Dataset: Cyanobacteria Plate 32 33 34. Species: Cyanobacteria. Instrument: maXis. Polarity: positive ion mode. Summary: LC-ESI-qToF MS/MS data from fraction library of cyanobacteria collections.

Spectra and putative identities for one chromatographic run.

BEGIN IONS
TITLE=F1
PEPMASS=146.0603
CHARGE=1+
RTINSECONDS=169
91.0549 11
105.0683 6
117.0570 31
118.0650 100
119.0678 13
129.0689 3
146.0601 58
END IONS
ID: Ion formula C9H8NO+; adduct and structure open.
Fragment ions: 91.0549 = C7H7+ loss of C2HNO; 117.0570 = C8H7N+•; 118.0650 = C8H8N+ loss of CO; 146.0601 = C9H8NO+ precursor

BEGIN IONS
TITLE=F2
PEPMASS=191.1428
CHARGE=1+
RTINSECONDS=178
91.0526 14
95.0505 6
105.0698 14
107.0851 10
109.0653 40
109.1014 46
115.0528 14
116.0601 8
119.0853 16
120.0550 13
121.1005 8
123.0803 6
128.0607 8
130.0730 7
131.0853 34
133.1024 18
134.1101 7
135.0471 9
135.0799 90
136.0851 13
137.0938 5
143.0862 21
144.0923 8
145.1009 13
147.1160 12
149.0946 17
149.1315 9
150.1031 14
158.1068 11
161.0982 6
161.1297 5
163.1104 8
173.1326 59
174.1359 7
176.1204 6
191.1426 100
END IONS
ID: Ion formula C13H19O+; adduct and structure open.
Fragment ions: 105.0698 = C8H9+ loss of C5H10O; 107.0851 = C8H11+ loss of C5H8O; 109.0653 = C7H9O+ loss of C6H10; 109.1014 = C8H13+ loss of C5H6O; 119.0853 = C9H11+ loss of C4H8O; 121.1005 = C9H13+ loss of C4H6O; 123.0803 = C8H11O+ loss of C5H8; 131.0853 = C10H11+ loss of C3H8O; 135.0799 = C9H11O+ loss of C4H8; 143.0862 = C11H11+ loss of C2H8O; 145.1009 = C11H13+ loss of C2H6O; 147.1160 = C11H15+ loss of C2H4O; 149.1315 = C11H17+ loss of C2H2O; 150.1031 = C10H14O+•; 173.1326 = C13H17+ loss of H2O; 191.1426 = C13H19O+ precursor

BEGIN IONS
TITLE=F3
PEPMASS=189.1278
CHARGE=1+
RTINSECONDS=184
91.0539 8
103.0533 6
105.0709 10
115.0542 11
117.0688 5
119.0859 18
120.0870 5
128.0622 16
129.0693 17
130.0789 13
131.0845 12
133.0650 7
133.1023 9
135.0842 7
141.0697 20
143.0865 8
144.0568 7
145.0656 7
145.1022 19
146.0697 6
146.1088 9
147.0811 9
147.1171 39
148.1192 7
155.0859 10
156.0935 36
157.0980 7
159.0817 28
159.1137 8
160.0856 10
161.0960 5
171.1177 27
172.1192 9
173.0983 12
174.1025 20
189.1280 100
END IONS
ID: Ion formula C13H17O+; adduct and structure open.
Fragment ions: 91.0539 = C7H7+ loss of C6H10O; 103.0533 = C8H7+ loss of C5H10O; 105.0709 = C8H9+ loss of C5H8O; 115.0542 = C9H7+ loss of C4H10O; 117.0688 = C9H9+ loss of C4H8O; 119.0859 = C9H11+ loss of C4H6O; 128.0622 = C10H8+•; 129.0693 = C10H9+ loss of C3H8O; 131.0845 = C10H11+ loss of C3H6O; 133.0650 = C9H9O+ loss of C4H8; 141.0697 = C11H9+ loss of C2H8O; 143.0865 = C11H11+ loss of C2H6O; 145.0656 = C10H9O+ loss of C3H8; 145.1022 = C11H13+ loss of C2H4O; 146.1088 = C11H14+•; 147.0811 = C10H11O+ loss of C3H6; 147.1171 = C11H15+ loss of C2H2O; 155.0859 = C12H11+ loss of CH6O; 156.0935 = C12H12+•; 161.0960 = C11H13O+ loss of C2H4; 171.1177 = C13H15+ loss of H2O; 189.1280 = C13H17O+ precursor

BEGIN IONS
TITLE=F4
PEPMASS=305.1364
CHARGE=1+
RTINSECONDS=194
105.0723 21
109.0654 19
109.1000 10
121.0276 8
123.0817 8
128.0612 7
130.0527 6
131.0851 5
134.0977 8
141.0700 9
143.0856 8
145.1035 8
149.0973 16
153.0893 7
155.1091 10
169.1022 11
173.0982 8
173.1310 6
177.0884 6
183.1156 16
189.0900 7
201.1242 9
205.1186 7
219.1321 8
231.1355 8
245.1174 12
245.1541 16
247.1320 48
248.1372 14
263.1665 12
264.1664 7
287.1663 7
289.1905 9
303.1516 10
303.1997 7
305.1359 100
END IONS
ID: Ion formula C15H22NaO5+; adduct and structure open.
Fragment ions: 109.0654 = C7H9O+ loss of C8H13NaO4; 109.1000 = C8H13+ loss of C7H9NaO5; 121.0276 = C7H5O2+ loss of C8H17NaO3; 128.0612 = C10H8+•; 131.0851 = C10H11+ loss of C5H11NaO5; 141.0700 = C11H9+ loss of C4H13NaO5; 143.0856 = C11H11+ loss of C4H11NaO5; 153.0893 = C7H14NaO2+ loss of C8H8O3; 169.1022 = C13H13+ loss of C2H9NaO5; 177.0884 = C9H14NaO2+ loss of C6H8O3; 189.0900 = C12H13O2+ loss of C3H9NaO3; 201.1242 = C12H18NaO+ loss of C3H4O4; 205.1186 = C11H18NaO2+ loss of C4H4O3; 231.1355 = C13H20NaO2+ loss of C2H2O3; 245.1174 = C15H17O3+ loss of H5NaO2; 305.1359 = C15H22NaO5+ precursor

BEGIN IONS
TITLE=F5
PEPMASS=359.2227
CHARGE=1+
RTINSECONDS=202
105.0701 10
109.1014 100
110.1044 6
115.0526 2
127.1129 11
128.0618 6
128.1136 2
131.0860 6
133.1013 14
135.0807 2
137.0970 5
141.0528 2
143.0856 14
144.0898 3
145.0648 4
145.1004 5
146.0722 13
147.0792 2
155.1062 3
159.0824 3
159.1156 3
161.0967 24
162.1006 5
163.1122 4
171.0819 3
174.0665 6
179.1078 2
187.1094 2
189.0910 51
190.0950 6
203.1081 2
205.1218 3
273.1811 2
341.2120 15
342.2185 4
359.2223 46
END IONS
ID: Ion formula C22H31O4+; adduct and structure open.
Fragment ions: 105.0701 = C8H9+; 109.1014 = C8H13+; 131.0860 = C10H11+; 133.1013 = C10H13+; 137.0970 = C9H13O+; 143.0856 = C11H11+; 145.0648 = C10H9O+; 145.1004 = C11H13+; 146.0722 = C10H10O+•; 161.0967 = C11H13O+ loss of C11H18O3; 163.1122 = C11H15O+ loss of C11H16O3; 189.0910 = C12H13O2+ loss of C10H18O2; 341.2120 = C22H29O3+ loss of H2O; 359.2223 = C22H31O4+ precursor

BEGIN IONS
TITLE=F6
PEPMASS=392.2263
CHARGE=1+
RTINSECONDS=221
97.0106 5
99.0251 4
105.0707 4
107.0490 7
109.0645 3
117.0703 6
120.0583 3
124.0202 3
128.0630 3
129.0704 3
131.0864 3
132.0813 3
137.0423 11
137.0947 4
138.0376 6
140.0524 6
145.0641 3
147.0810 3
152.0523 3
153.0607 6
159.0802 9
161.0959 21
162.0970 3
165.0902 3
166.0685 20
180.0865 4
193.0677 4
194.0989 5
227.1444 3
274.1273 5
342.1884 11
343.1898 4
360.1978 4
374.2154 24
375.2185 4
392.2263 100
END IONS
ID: Tentative composition C22H34NO3S+.
Fragment ions: 97.0106 = C5H5S+; 105.0707 = C8H9+; 107.0490 = C7H7O+; 109.0645 = C7H9O+; 117.0703 = C9H9+; 128.0630 = C10H8+•; 129.0704 = C10H9+; 131.0864 = C10H11+; 132.0813 = C9H10N+; 137.0423 = C8H9S+; 138.0376 = C7H8NS+; 140.0524 = C7H10NS+; 145.0641 = C10H9O+; 147.0810 = C10H11O+; 152.0523 = C8H10NS+; 153.0607 = C8H11NS+•; 159.0802 = C11H11O+; 161.0959 = C11H13O+; 165.0902 = C10H13O2+; 166.0685 = C9H12NS+; 193.0677 = C11H13OS+ loss of C11H21NO2; 194.0989 = C11H16NS+ loss of C11H18O3; 227.1444 = C16H19O+ loss of C6H15NO2S; 274.1273 = C16H20NOS+ loss of C6H14O2; 342.1884 = C21H28NOS+ loss of CH6O2; 360.1978 = C21H30NO2S+ loss of CH4O; 374.2154 = C22H32NO2S+ loss of H2O; 392.2263 = C22H34NO3S+ precursor

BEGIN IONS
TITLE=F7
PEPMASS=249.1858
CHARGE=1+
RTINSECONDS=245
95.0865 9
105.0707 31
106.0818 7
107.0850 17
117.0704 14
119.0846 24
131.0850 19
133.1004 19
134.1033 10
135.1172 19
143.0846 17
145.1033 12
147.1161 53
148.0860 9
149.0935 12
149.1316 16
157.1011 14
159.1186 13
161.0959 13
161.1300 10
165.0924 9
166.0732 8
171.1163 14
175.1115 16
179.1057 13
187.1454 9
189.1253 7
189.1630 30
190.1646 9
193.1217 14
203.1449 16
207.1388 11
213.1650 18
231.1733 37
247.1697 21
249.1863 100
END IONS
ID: Ion formula C16H25O2+; adduct and structure open.
Fragment ions: 95.0865 = C7H11+ loss of C9H14O2; 105.0707 = C8H9+ loss of C8H16O2; 107.0850 = C8H11+ loss of C8H14O2; 117.0704 = C9H9+ loss of C7H16O2; 119.0846 = C9H11+ loss of C7H14O2; 131.0850 = C10H11+ loss of C6H14O2; 133.1004 = C10H13+ loss of C6H12O2; 135.1172 = C10H15+ loss of C6H10O2; 147.1161 = C11H15+ loss of C5H10O2; 149.1316 = C11H17+ loss of C5H8O2; 161.0959 = C11H13O+ loss of C5H12O; 171.1163 = C13H15+ loss of C3H10O2; 175.1115 = C12H15O+ loss of C4H10O; 179.1057 = C11H15O2+ loss of C5H10; 189.1630 = C14H21+ loss of C2H4O2; 193.1217 = C12H17O2+ loss of C4H8; 207.1388 = C13H19O2+ loss of C3H6; 213.1650 = C16H21+ loss of 2 H2O; 231.1733 = C16H23O+ loss of H2O; 249.1863 = C16H25O2+ precursor

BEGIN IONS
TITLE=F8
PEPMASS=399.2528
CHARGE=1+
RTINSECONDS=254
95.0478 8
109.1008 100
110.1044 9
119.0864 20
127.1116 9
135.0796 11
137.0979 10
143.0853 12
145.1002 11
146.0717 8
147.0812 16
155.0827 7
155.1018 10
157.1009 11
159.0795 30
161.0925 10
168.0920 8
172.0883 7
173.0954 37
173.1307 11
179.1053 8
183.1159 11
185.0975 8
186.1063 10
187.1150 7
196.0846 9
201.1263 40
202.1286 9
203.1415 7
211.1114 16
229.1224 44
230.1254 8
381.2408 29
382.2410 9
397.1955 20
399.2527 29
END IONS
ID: Ion formula C25H35O4+; adduct and structure open. Class: Prenol lipids.
Fragment ions: 109.1008 = C8H13+; 119.0864 = C9H11+; 127.1116 = C8H15O+; 135.0796 = C9H11O+; 143.0853 = C11H11+; 145.1002 = C11H13+; 147.0812 = C10H11O+; 157.1009 = C12H13+; 159.0795 = C11H11O+; 173.0954 = C12H13O+; 179.1053 = C11H15O2+; 183.1159 = C14H15+; 201.1263 = C14H17O+ loss of C11H18O3; 203.1415 = C14H19O+ loss of C11H16O3; 211.1114 = C15H15O+ loss of C10H20O3; 229.1224 = C15H17O2+ loss of C10H18O2; 381.2408 = C25H33O3+ loss of H2O; 399.2527 = C25H35O4+ precursor

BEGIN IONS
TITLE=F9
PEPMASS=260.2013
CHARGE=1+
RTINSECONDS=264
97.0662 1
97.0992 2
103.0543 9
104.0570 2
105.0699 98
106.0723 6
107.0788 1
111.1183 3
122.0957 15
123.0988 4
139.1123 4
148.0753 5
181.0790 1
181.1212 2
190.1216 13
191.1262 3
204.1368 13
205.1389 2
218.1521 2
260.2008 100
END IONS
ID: Ion formula C17H26NO+; adduct and structure open. Class: Fatty Acyls.
Fragment ions: 103.0543 = C8H7+ loss of C9H19NO; 105.0699 = C8H9+ loss of C9H17NO; 122.0957 = C8H12N+ loss of C9H14O; 148.0753 = C9H10NO+ loss of C8H16; 190.1216 = C12H16NO+ loss of C5H10; 204.1368 = C13H18NO+ loss of C4H8; 260.2008 = C17H26NO+ precursor

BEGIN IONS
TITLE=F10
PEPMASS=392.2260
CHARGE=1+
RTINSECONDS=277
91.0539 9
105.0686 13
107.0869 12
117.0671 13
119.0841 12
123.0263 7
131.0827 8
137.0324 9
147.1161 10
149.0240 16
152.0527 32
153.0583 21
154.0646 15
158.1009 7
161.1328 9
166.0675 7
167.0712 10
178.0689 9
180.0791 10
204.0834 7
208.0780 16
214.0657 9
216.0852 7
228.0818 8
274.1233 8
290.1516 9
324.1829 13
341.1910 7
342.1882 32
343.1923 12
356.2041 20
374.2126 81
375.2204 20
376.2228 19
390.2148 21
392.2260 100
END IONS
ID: Ion formula C22H34NO3S+; adduct and structure open.
Fragment ions: 91.0539 = C7H7+; 123.0263 = C7H7S+; 147.1161 = C11H15+; 149.0240 = C8H5O3+; 152.0527 = C8H10NS+; 153.0583 = C5H13O3S+; 154.0646 = C11H8N+; 161.1328 = C12H17+; 166.0675 = C9H12NS+; 167.0712 = C9H11O3+; 178.0689 = C10H12NS+; 180.0791 = C10H12O3+•; 204.0834 = C12H14NS+ loss of C10H20O3; 208.0780 = C11H14NOS+ loss of C11H20O2; 216.0852 = C13H14NS+ loss of C9H20O3; 228.0818 = C11H16O3S+•; 342.1882 = C21H28NOS+ loss of CH6O2; 356.2041 = C22H30NOS+ loss of 2 H2O; 374.2126 = C22H32NO2S+ loss of H2O; 375.2204 = C22H33NO2S+•; 392.2260 = C22H34NO3S+ precursor

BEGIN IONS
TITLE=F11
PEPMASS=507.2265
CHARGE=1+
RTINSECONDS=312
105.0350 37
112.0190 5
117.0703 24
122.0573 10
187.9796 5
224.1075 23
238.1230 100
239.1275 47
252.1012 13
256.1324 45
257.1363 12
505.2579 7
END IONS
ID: Putatively Asperphenamate (C32H30N2O4, [M+H]+): O=C(NC(COC(=O)C(Cc1ccccc1)NC(=O)c1ccccc1)Cc1ccccc1)c1ccccc1. Compound class: Organic acids and derivatives / Carboxylic acids and derivatives.
Fragment ions: 117.0703 = C9H9+; 224.1075 = C15H14NO+ from *C(Cc1ccccc1)NC(=O)c1ccccc1; 238.1230 = C16H16NO+ from *CC(Cc1ccccc1)NC(=O)c1ccccc1; 252.1012 = C16H14NO2+; 256.1324 = C16H18NO2+

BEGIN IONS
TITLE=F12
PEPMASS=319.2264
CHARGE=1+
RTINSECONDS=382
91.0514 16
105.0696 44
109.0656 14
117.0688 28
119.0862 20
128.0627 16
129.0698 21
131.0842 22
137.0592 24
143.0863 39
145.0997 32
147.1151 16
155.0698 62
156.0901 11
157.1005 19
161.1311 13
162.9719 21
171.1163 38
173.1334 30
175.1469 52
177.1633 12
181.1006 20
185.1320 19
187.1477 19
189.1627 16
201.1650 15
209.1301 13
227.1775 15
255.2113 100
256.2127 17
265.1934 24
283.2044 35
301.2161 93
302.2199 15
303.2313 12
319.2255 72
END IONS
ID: Ion formula C20H31O3+; adduct and structure open.
Fragment ions: 105.0696 = C8H9+; 109.0656 = C7H9O+; 117.0688 = C9H9+; 119.0862 = C9H11+; 128.0627 = C10H8+•; 129.0698 = C10H9+ loss of C10H22O3; 137.0592 = C8H9O2+ loss of C12H22O; 143.0863 = C11H11+ loss of C9H20O3; 155.0698 = C8H11O3+ loss of C12H20; 157.1005 = C12H13+ loss of C8H18O3; 171.1163 = C13H15+ loss of C7H16O3; 173.1334 = C13H17+ loss of C7H14O3; 175.1469 = C13H19+ loss of C7H12O3; 177.1633 = C13H21+ loss of C7H10O3; 185.1320 = C14H17+ loss of C6H14O3; 187.1477 = C14H19+ loss of C6H12O3; 189.1627 = C14H21+ loss of C6H10O3; 201.1650 = C15H21+ loss of C5H10O3; 255.2113 = C19H27+ loss of CH2O2 + H2O; 265.1934 = C20H25+ loss of 3 H2O; 283.2044 = C20H27O+ loss of 2 H2O; 301.2161 = C20H29O2+ loss of H2O; 319.2255 = C20H31O3+ precursor
